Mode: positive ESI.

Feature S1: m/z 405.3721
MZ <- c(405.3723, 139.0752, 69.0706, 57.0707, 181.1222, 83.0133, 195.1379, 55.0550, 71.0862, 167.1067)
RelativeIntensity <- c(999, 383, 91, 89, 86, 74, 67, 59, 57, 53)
ion <- c("precursor", "C8H11O2+", "C5H9+", "C4H9+", "C11H17O2+", "C4H3O2+", "C12H19O2+", "C4H7+", "C5H11+", "C10H15O2+")
ID: Formula only (level 4): ion C27H49O2+; adduct uncertain. CE 27.5.

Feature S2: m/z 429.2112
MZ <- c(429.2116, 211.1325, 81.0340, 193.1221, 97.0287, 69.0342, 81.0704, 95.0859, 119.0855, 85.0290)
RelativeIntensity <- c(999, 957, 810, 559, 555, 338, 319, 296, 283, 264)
ion <- c("precursor", "C12H19O3+", "C5H5O+", "C12H17O2+", "C5H5O2+", "C4H5O+", "C6H9+", "C7H11+", "C9H11+", "C4H5O2+")
ID: The ion is C21H33O9+. (p = 0.99). CE 27.5.

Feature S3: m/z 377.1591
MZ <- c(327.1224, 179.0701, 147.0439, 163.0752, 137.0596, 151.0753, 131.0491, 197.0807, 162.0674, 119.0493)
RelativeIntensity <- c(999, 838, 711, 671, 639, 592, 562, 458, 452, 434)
ion <- c("C19H19O5+", "C10H11O3+", "C9H7O2+", "C10H11O2+", "C8H9O2+", "C9H11O2+", "C9H7O+", "C10H13O4+", "C10H10O2+•", "C8H7O+")
ID: The ion is C20H25O7+. (p = 1.00). CE 27.5.

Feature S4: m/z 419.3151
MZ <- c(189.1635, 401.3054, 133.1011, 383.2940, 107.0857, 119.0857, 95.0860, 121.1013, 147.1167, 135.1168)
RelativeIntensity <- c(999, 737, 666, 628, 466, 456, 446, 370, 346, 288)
ion <- c("C14H21+", "C26H41O3+", "C10H13+", "C26H39O2+", "C8H11+", "C9H11+", "C7H11+", "C9H13+", "C11H15+", "C10H15+")
ID: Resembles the [M+H-H2O]+ spectrum of Deoxycholic acid (CC(CCC(=O)O)C1CCC2C3CCC4CC(O)CCC4(C)C3CC(O)C12C, m/z 375.2894); the precursor differs by +C2H4O. Ion formula C26H43O4+. The scaffold is a hypothesis. CE 27.5.

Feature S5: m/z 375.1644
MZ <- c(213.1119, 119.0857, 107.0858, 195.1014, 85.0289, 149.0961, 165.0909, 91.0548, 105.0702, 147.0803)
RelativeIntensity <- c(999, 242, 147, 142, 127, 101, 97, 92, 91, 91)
ion <- c("C11H17O4+", "C9H11+", "C8H11+", "C11H15O3+", "C4H5O2+", "C10H13O+", "C10H13O2+", "C7H7+", "C8H9+", "C10H11O+")
ID: C17H27O9+; most likely C17H26O9 as [M+H]+. No structure assigned. (p = 0.96). CE 27.5.

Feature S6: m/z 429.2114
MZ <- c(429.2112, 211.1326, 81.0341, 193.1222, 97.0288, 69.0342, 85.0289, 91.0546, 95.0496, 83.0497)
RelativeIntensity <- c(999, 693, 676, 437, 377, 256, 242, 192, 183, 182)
ion <- c("precursor", "C12H19O3+", "C5H5O+", "C12H17O2+", "C5H5O2+", "C4H5O+", "C4H5O2+", "C7H7+", "C6H7O+", "C5H7O+")
ID: The ion is C21H33O9+. (p = 0.99). CE 27.5.

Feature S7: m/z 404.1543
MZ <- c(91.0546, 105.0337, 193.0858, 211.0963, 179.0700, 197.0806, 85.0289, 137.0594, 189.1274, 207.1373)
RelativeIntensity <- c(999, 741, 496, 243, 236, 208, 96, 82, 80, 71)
ion <- c("C7H7+", "C7H5O+", "C11H13O3+", "C11H15O4+", "C10H11O3+", "C10H13O4+", "C4H5O2+", "C8H9O2+", "C13H17O+", "C13H19O2+")
ID: C17H26NO10+; most likely C17H22O10 as [M+NH4]+. No structure assigned. Likely class: Organooxygen compounds. (p = 0.98). CE 27.5.

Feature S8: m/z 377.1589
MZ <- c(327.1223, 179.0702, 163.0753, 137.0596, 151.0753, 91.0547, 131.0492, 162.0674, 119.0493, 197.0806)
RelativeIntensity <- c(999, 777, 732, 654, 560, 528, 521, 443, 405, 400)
ion <- c("C19H19O5+", "C10H11O3+", "C10H11O2+", "C8H9O2+", "C9H11O2+", "C7H7+", "C9H7O+", "C10H10O2+•", "C8H7O+", "C10H13O4+")
ID: The ion is C20H25O7+. (p = 1.00). CE 27.5.

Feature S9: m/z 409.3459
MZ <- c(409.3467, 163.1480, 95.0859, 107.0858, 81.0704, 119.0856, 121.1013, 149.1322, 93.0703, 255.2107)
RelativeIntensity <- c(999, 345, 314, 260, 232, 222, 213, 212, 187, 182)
ion <- c("precursor", "C12H19+", "C7H11+", "C8H11+", "C6H9+", "C9H11+", "C9H13+", "C11H17+", "C7H9+", "C19H27+")
ID: The ion is C29H45O+. (p = 0.90). CE 27.5.

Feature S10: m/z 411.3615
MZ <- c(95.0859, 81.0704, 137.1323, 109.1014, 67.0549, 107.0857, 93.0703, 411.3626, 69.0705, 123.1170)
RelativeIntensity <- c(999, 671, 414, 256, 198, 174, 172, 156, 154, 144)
ion <- c("C7H11+", "C6H9+", "C10H17+", "C8H13+", "C5H7+", "C8H11+", "C7H9+", "precursor", "C5H9+", "C9H15+")
ID: The ion is C29H47O+. (p = 1.00). CE 27.5.

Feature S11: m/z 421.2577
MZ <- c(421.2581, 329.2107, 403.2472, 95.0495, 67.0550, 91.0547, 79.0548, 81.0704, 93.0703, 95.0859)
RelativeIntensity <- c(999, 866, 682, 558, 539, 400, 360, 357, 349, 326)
ion <- c("precursor", "C21H29O3+", "C24H35O5+", "C6H7O+", "C5H7+", "C7H7+", "C6H7+", "C6H9+", "C7H9+", "C7H11+")
ID: The ion is C24H37O6+. (p = 0.99). CE 27.5.

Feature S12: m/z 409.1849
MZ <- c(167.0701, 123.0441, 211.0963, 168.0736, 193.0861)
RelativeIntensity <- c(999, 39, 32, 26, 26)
ion <- c("C9H11O3+", NA, NA, NA, NA)
ID: C21H29O8+; most likely C21H28O8 as [M+H]+. No structure assigned. (p = 0.96). CE 27.5.

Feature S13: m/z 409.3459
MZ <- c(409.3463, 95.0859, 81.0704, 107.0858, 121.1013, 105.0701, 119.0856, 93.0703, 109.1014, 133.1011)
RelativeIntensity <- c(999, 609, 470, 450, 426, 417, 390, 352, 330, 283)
ion <- c("precursor", "C7H11+", "C6H9+", "C8H11+", "C9H13+", "C8H9+", "C9H11+", "C7H9+", "C8H13+", "C10H13+")
ID: The ion is C29H45O+. (p = 1.00). CE 27.5.

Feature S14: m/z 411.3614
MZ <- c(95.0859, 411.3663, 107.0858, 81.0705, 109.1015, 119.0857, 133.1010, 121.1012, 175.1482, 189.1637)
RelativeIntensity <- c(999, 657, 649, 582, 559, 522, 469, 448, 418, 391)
ion <- c("C7H11+", "precursor", "C8H11+", "C6H9+", "C8H13+", "C9H11+", "C10H13+", "C9H13+", "C13H19+", "C14H21+")
ID: Formula only (level 4): ion C29H47O+; adduct uncertain. CE 27.5.

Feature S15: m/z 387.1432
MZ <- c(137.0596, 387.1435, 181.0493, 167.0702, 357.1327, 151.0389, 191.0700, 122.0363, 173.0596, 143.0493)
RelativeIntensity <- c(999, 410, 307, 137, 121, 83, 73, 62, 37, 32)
ion <- c("C8H9O2+", "precursor", "C9H9O4+", "C9H11O3+", "C20H21O6+", "C8H7O3+", "C11H11O3+", NA, NA, NA)
ID: The ion is C21H23O7+. (p = 1.00). CE 27.5.

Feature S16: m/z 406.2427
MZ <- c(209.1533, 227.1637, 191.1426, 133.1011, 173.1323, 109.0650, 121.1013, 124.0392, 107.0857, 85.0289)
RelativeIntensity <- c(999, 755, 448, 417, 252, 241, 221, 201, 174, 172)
ion <- c("C13H21O2+", "C13H23O3+", "C13H19O+", "C10H13+", "C13H17+", "C7H9O+", "C9H13+", NA, "C8H11+", "C4H5O2+")
ID: The ion is C19H36NO8+. (p = 1.00). CE 27.5.

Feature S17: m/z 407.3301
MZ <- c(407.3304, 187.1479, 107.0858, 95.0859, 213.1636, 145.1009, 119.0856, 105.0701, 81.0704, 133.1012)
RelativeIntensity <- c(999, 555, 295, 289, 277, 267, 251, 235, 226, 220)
ion <- c("precursor", "C14H19+", "C8H11+", "C7H11+", "C16H21+", "C11H13+", "C9H11+", "C8H9+", "C6H9+", "C10H13+")
ID: The ion is C29H43O+. (p = 0.95). CE 27.5.

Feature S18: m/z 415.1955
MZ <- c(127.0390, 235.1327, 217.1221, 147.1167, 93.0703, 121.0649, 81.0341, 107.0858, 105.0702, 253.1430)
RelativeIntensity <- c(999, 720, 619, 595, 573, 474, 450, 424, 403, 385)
ion <- c("C6H7O3+", "C14H19O3+", "C14H17O2+", "C11H15+", "C7H9+", "C8H9O+", "C5H5O+", "C8H11+", "C8H9+", "C14H21O4+")
ID: The ion is C20H31O9+. (p = 1.00). CE 27.5.

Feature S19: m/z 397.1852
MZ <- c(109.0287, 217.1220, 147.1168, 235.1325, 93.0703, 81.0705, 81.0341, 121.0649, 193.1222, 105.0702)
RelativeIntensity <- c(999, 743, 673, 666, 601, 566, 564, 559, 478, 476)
ion <- c("C6H5O2+", "C14H17O2+", "C11H15+", "C14H19O3+", "C7H9+", "C6H9+", "C5H5O+", "C8H9O+", "C12H17O2+", "C8H9+")
ID: The ion is C20H29O8+. (p = 0.99). CE 27.5.

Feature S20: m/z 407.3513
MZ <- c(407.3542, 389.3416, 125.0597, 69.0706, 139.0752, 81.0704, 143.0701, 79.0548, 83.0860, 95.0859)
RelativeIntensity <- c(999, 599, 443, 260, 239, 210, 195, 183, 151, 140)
ion <- c("precursor", "C26H45O2+", "C7H9O2+", "C5H9+", "C8H11O2+", "C6H9+", "C7H11O3+", "C6H7+", "C6H11+", "C7H11+")
ID: The ion is C26H47O3+. (p = 0.99). CE 27.5.

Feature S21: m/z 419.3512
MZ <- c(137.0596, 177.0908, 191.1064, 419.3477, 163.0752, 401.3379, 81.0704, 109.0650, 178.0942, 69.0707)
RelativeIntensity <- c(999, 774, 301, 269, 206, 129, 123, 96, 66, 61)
ion <- c("C8H9O2+", "C11H13O2+", "C12H15O2+", "precursor", "C10H11O2+", NA, "C6H9+", "C7H9O+", NA, "C5H9+")
ID: The ion is C27H47O3+. (p = 1.00). CE 27.5.

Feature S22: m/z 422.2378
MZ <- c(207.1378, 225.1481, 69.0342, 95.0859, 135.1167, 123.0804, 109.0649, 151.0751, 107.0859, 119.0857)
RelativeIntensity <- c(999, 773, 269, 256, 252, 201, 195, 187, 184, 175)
ion <- c("C13H19O2+", "C13H21O3+", "C4H5O+", "C7H11+", "C10H15+", "C8H11O+", "C7H9O+", "C9H11O2+", "C8H11+", "C9H11+")
ID: C19H36NO9+; most likely C19H32O9 as [M+NH4]+. No structure assigned. (p = 0.97). CE 27.5.

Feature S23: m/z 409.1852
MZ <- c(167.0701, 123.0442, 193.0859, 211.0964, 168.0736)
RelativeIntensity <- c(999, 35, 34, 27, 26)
ion <- c("C9H11O3+", NA, NA, NA, NA)
ID: C21H29O8+; most likely C21H28O8 as [M+H]+. No structure assigned. (p = 0.96). CE 27.5.

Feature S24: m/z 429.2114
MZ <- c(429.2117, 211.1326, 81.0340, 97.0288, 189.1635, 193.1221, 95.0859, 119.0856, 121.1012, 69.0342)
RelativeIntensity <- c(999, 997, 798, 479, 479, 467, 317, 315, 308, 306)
ion <- c("precursor", "C12H19O3+", "C5H5O+", "C5H5O2+", "C14H21+", "C12H17O2+", "C7H11+", "C9H11+", "C9H13+", "C4H5O+")
ID: The ion is C21H33O9+. (p = 0.99). CE 27.5.

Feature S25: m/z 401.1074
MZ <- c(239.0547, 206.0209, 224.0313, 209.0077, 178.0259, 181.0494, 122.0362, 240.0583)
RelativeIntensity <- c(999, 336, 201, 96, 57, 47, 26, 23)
ion <- c("C11H11O6+", "C10H6O5+•", "C10H8O6+•", "C9H5O6+", NA, "C9H9O4+", NA, NA)
ID: C17H21O11+; most likely C17H20O11 as [M+H]+. No structure assigned. (p = 1.00). CE 27.5.
Chance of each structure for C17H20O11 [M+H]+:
COc1c(O)c(OC)c2oc(=O)ccc2c1OC1OC(CO)C(O)C(O)C1O: 0.12
COc1c(OC2OC(CO)C(O)C(O)C2O)c(OC)c2oc(=O)ccc2c1O: 0.05
other: 0.83

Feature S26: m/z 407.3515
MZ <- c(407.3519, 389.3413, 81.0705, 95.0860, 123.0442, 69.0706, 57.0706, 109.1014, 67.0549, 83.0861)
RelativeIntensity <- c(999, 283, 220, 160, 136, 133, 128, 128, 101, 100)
ion <- c("precursor", "C26H45O2+", "C6H9+", "C7H11+", "C7H7O2+", "C5H9+", "C4H9+", "C8H13+", "C5H7+", "C6H11+")
ID: The ion is C26H47O3+. (p = 0.99). CE 27.5.

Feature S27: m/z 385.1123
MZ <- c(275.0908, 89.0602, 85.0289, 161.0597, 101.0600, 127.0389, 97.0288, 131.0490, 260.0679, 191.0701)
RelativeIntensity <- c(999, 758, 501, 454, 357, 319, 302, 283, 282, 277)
ion <- c("C15H15O5+", "C4H9O2+", "C4H5O2+", "C10H9O2+", "C5H9O2+", "C6H7O3+", "C5H5O2+", "C9H7O+", "C14H12O5+•", "C11H11O3+")
ID: Best ion formula, uncertain: C17H21O10+. (p = 0.83). CE 27.5.

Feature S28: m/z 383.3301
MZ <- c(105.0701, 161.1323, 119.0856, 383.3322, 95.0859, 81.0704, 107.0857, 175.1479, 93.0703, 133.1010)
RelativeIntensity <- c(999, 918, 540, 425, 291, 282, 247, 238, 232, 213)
ion <- c("C8H9+", "C12H17+", "C9H11+", "precursor", "C7H11+", "C6H9+", "C8H11+", "C13H19+", "C7H9+", "C10H13+")
ID: The ion is C27H43O+. (p = 1.00). CE 27.5.

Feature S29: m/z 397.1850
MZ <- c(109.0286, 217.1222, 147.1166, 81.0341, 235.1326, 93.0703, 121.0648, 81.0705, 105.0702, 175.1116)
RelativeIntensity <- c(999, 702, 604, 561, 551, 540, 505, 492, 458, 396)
ion <- c("C6H5O2+", "C14H17O2+", "C11H15+", "C5H5O+", "C14H19O3+", "C7H9+", "C8H9O+", "C6H9+", "C8H9+", "C12H15O+")
ID: The ion is C20H29O8+. (p = 0.99). CE 27.5.

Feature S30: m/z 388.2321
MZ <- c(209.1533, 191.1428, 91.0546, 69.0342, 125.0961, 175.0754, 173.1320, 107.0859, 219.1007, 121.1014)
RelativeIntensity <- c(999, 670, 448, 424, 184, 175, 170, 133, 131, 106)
ion <- c("C13H21O2+", "C13H19O+", "C7H7+", "C4H5O+", "C8H13O+", "C11H11O2+", "C13H17+", "C8H11+", NA, "C9H13+")
ID: C19H34NO7+; most likely C19H30O7 as [M+NH4]+. No structure assigned. (p = 0.96). CE 27.5.

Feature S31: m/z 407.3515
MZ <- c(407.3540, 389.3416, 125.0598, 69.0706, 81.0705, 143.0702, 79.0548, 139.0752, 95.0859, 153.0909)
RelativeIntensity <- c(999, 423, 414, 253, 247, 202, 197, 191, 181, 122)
ion <- c("precursor", "C26H45O2+", "C7H9O2+", "C5H9+", "C6H9+", "C7H11O3+", "C6H7+", "C8H11O2+", "C7H11+", "C9H13O2+")
ID: The ion is C26H47O3+. (p = 0.99). CE 27.5.
Chance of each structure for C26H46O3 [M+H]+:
2-heptadecyl-4-hydroxy-2,3,4,6,7,8-hexahydrochromen-5-one, CCCCCCCCCCCCCCCCCC1CC(O)C2=C(CCCC2=O)O1: 0.10
2-[(Z,2S)-2-hydroxyhenicos-12-enyl]-2,3-dihydropyran-6-one, CCCCCCCCC=CCCCCCCCCCC(O)CC1CC=CC(=O)O1: 0.06
other: 0.84

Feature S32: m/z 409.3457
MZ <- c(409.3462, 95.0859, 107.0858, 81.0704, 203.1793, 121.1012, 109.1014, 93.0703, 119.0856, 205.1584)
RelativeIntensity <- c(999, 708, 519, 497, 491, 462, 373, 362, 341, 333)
ion <- c("precursor", "C7H11+", "C8H11+", "C6H9+", "C15H23+", "C9H13+", "C8H13+", "C7H9+", "C9H11+", "C14H21O+")
ID: The ion is C29H45O+. (p = 0.99). CE 27.5.

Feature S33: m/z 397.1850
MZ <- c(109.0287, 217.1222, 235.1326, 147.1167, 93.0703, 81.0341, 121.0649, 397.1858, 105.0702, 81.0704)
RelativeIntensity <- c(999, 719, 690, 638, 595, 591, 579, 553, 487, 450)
ion <- c("C6H5O2+", "C14H17O2+", "C14H19O3+", "C11H15+", "C7H9+", "C5H5O+", "C8H9O+", "precursor", "C8H9+", "C6H9+")
ID: The ion is C20H29O8+. (p = 0.99). CE 27.5.

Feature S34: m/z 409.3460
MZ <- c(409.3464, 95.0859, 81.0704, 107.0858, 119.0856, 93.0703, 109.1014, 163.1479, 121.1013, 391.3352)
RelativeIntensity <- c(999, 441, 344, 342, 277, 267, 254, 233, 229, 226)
ion <- c("precursor", "C7H11+", "C6H9+", "C8H11+", "C9H11+", "C7H9+", "C8H13+", "C12H19+", "C9H13+", "C29H43+")
ID: The ion is C29H45O+. (p = 1.00). CE 27.5.

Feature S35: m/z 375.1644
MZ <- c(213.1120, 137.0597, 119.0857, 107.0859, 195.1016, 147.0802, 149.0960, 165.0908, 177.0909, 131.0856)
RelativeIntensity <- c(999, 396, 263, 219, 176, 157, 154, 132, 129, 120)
ion <- c("C11H17O4+", "C8H9O2+", "C9H11+", "C8H11+", "C11H15O3+", "C10H11O+", "C10H13O+", "C10H13O2+", "C11H13O2+", "C10H11+")
ID: C17H27O9+; most likely C17H26O9 as [M+H]+. No structure assigned. (p = 0.94). CE 27.5.

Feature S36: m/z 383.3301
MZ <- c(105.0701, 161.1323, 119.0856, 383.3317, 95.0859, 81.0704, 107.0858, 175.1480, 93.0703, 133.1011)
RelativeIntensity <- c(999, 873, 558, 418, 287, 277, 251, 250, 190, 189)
ion <- c("C8H9+", "C12H17+", "C9H11+", "precursor", "C7H11+", "C6H9+", "C8H11+", "C13H19+", "C7H9+", "C10H13+")
ID: The ion is C27H43O+. (p = 1.00). CE 27.5.

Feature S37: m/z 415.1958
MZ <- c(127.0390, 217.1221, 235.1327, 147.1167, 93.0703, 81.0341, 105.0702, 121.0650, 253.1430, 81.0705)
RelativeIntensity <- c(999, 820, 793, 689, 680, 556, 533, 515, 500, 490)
ion <- c("C6H7O3+", "C14H17O2+", "C14H19O3+", "C11H15+", "C7H9+", "C5H5O+", "C8H9+", "C8H9O+", "C14H21O4+", "C6H9+")
ID: The ion is C20H31O9+. (p = 1.00). CE 27.5.

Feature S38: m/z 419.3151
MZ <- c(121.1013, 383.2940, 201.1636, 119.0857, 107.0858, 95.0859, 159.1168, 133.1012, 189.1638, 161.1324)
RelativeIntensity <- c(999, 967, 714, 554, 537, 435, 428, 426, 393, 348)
ion <- c("C9H13+", "C26H39O2+", "C15H21+", "C9H11+", "C8H11+", "C7H11+", "C12H15+", "C10H13+", "C14H21+", "C12H17+")
ID: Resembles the [M+H-H2O]+ spectrum of Deoxycholic acid (CC(CCC(=O)O)C1CCC2C3CCC4CC(O)CCC4(C)C3CC(O)C12C, m/z 375.2894); the precursor differs by +C2H4O. Ion formula C26H43O4+. Treat the relationship as a lead only. CE 27.5.

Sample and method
Study organism: Quercus aliena var. acutiserrata
Instrument: Q Exactive
Data set: Reference metabolome of Quercus aliena var. acutiserrata, several tissues, redundant spectra removed
